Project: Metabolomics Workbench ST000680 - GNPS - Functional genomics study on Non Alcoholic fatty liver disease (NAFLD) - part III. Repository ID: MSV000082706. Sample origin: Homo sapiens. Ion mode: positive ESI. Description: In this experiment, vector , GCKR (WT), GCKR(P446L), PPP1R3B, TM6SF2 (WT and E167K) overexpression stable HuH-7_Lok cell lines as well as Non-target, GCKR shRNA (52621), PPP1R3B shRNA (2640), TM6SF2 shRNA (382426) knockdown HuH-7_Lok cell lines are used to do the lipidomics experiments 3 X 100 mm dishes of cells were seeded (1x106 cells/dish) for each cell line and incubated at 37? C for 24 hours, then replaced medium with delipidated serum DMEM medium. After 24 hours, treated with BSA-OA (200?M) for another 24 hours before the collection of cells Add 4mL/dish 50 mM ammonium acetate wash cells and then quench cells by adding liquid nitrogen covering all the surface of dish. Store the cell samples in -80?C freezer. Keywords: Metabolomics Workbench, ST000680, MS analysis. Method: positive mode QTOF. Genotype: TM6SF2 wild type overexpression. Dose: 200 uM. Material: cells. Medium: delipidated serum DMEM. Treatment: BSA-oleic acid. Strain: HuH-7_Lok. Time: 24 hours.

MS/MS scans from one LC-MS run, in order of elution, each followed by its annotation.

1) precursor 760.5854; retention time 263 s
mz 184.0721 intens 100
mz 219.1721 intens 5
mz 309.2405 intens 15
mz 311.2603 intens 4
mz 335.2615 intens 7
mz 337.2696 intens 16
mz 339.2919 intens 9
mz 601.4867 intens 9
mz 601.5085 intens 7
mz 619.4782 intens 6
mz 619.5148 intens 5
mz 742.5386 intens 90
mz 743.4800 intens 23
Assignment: [M+H]+ of PC 34:1, C42H82NO8P (rule-based lipid annotation). Only the total of carbons and double bonds is known.
Peak assignments: 184.0721: C9H12O4+• | 309.2405: C19H33O3+

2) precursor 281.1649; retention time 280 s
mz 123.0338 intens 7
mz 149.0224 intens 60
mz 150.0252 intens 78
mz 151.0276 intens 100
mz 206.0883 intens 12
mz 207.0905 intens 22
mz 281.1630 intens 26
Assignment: Unknown.

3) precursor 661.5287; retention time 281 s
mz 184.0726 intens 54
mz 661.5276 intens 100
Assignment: Likely formula C36H73N2O6P ([M+H]+, ion C36H74N2O6P+). Likely class: Sphingolipids. Confidence 0.99.
Peak assignments: 184.0726: C5H15NO4P+ | 661.5276: precursor
